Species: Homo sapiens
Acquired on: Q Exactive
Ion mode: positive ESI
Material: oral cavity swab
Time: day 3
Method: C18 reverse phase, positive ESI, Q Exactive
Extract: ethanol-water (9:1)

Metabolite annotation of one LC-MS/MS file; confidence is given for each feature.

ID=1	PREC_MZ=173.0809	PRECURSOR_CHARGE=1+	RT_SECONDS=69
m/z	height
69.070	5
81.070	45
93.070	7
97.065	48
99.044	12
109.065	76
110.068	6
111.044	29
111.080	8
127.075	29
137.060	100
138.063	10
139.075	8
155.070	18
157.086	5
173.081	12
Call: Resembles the [M+H]+ spectrum of Terrein (CC=CC1=CC(=O)C(O)C1O, m/z 155.0703); the precursor differs by +H2O. That gives C8H13O4+. The scaffold is a hypothesis.
Peaks:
81.070: C6H9+ (C2H4O4 lost)
93.070: C7H9+ (CH4O4 lost)
97.065: C6H9O+ (C2H4O3 lost)
109.065: C7H9O+ (CH2O2 + H2O lost)
111.044: C6H7O2+ (C2H6O2 lost)
111.080: C7H11O+ (CH2O3 lost)
127.075: C7H11O2+ (CH2O2 lost)
137.060: C8H9O2+ (2 H2O lost)
155.070: C8H11O3+ (H2O lost)
173.081: C8H13O4+ precursor

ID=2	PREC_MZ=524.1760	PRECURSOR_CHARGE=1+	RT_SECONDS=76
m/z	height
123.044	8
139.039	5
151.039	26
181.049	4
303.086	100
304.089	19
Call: Ion C24H30NO12+, likely [M+NH4]+ of C24H26O12; structure open.
Peaks:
123.044: C7H7O2+
139.039: C7H7O3+
151.039: C8H7O3+
181.049: C9H9O4+
303.086: C16H15O6+

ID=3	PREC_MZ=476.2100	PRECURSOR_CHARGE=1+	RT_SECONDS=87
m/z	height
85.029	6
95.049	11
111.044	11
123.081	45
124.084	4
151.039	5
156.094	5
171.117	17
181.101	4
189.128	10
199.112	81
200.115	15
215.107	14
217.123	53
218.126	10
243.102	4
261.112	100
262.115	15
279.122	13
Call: Ion C21H34NO11+, likely [M+NH4]+ of C21H30O11; structure open.
Candidates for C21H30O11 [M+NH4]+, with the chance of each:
0.15 CC(C=CC1(O)C2(C)CC(OC3OC(CO)C(O)C(O)C3O)CC1(C)C(=O)O2)=CC(=O)O
0.10 CC(C=CC1(O)C2(C)CC(OCC3OC(O)C(O)C(O)C3O)CC1(C)C(=O)O2)=CC(=O)O
0.06 CC1C(OC2OC(CO)C(O)C(O)C2O)CCC2(C)C(O)c3ccoc3C(O)(C(=O)O)C12
0.69 something else
Peaks:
85.029: C4H5O2+
95.049: C6H7O+
111.044: C6H7O2+
151.039: C8H7O3+
171.117: C13H15+
181.101: C14H13+
189.128: C13H17O+
199.112: C14H15O+
215.107: C14H15O2+
217.123: C14H17O2+
243.102: C15H15O3+
261.112: C15H17O4+
279.122: C15H19O5+

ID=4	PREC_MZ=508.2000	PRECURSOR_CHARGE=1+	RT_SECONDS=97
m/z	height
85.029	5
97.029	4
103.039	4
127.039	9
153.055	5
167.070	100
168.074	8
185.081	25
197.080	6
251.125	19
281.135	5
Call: Ion C21H34NO13+, likely [M+NH4]+ of C21H30O13; structure open.
Peaks:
85.029: C4H5O2+
97.029: C5H5O2+
103.039: C4H7O3+
127.039: C6H7O3+
153.055: C8H9O3+
167.070: C9H11O3+
185.081: C9H13O4+
197.080: C10H13O4+

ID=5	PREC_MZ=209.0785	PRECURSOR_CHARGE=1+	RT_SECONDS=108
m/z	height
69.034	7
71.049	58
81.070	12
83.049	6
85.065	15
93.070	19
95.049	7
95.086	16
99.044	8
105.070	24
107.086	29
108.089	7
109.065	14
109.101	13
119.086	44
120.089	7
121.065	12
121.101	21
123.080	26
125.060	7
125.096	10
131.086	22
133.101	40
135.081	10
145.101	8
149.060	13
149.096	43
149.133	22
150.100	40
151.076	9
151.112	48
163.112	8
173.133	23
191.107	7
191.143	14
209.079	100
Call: Ion C9H14NaO4+, likely [M+Na]+ of C9H14O4; structure open. Another ion of the same compound would help confirm this.
Peaks:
69.034: C4H5O+
71.049: C4H7O+
81.070: C6H9+
83.049: C5H7O+
85.065: C5H9O+
93.070: C7H9+
95.049: C6H7O+
95.086: C7H11+
99.044: C5H7O2+
105.070: C8H9+
107.086: C8H11+
109.065: C7H9O+
121.065: C8H9O+ (CH5NaO3 lost)
125.060: C7H9O2+ (C2H5NaO2 lost)
125.096: C8H13O+ (CHNaO3 lost)
135.081: C9H11O+ (H3NaO3 lost)
149.060: C9H9O2+ (H5NaO2 lost)
151.076: C9H11O2+ (H3NaO2 lost)
209.079: C9H14NaO4+ precursor

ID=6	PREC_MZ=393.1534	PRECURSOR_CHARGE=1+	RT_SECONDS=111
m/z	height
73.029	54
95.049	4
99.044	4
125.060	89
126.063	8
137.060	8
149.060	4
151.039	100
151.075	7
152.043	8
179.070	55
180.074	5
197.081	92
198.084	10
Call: The ion is C20H25O8+. Class: Organooxygen compounds.
Peaks:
73.029: C3H5O2+
95.049: C6H7O+
99.044: C5H7O2+
125.060: C7H9O2+
137.060: C8H9O2+
149.060: C9H9O2+
151.039: C8H7O3+
151.075: C9H11O2+
179.070: C10H11O3+
197.081: C10H13O4+

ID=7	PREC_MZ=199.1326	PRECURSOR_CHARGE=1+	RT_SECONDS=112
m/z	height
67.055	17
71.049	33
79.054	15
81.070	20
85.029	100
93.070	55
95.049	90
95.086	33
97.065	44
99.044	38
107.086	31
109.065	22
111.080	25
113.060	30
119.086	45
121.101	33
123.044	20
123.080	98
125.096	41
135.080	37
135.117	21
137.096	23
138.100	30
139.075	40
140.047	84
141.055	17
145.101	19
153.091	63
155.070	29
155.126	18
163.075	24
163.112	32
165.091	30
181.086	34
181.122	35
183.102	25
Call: Ion C11H19O3+, likely [M+H]+ of C11H18O3; structure open.
Peaks:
67.055: C5H7+
71.049: C4H7O+
79.054: C6H7+
81.070: C6H9+
85.029: C4H5O2+
93.070: C7H9+
95.049: C6H7O+
95.086: C7H11+
97.065: C6H9O+
99.044: C5H7O2+
107.086: C8H11+ (C3H8O3 lost)
109.065: C7H9O+ (C4H10O2 lost)
111.080: C7H11O+ (C4H8O2 lost)
113.060: C6H9O2+ (C5H10O lost)
119.086: C9H11+ (C2H8O3 lost)
121.101: C9H13+ (C2H6O3 lost)
125.096: C8H13O+ (C3H6O2 lost)
135.080: C9H11O+ (C2H8O2 lost)
135.117: C10H15+ (CH2O2 + H2O lost)
137.096: C9H13O+ (C2H6O2 lost)
139.075: C8H11O2+ (C3H8O lost)
141.055: C7H9O3+ (C4H10 lost)
145.101: C11H13+ (3 H2O lost)
153.091: C9H13O2+ (C2H6O lost)
155.070: C8H11O3+ (C3H8 lost)
163.112: C11H15O+ (2 H2O lost)
165.091: C10H13O2+ (CH6O lost)
181.122: C11H17O2+ (H2O lost)
183.102: C10H15O3+ (CH4 lost)

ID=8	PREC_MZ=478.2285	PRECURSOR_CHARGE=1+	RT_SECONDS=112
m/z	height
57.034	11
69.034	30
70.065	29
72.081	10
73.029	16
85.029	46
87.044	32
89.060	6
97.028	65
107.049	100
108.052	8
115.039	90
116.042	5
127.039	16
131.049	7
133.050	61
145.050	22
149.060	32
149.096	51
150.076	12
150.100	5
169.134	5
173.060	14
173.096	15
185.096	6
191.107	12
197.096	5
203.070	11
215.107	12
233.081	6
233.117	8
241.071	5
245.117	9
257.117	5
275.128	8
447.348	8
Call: The ion is C21H36NO11+. Class: Fatty Acyls.
Peaks:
57.034: C3H5O+
69.034: C4H5O+
73.029: C3H5O2+
85.029: C4H5O2+
87.044: C4H7O2+
89.060: C4H9O2+
97.028: C5H5O2+
107.049: C7H7O+
115.039: C5H7O3+
127.039: C6H7O3+
131.049: C9H7O+
133.050: C5H9O4+
145.050: C6H9O4+
149.060: C9H9O2+
149.096: C10H13O+
150.076: C5H12NO4+
173.060: C11H9O2+
173.096: C12H13O+
185.096: C13H13O+
191.107: C12H15O2+
197.096: C14H13O+
203.070: C12H11O3+
215.107: C14H15O2+
233.081: C13H13O4+
233.117: C14H17O3+
241.071: C11H13O6+
245.117: C15H17O3+
257.117: C16H17O3+
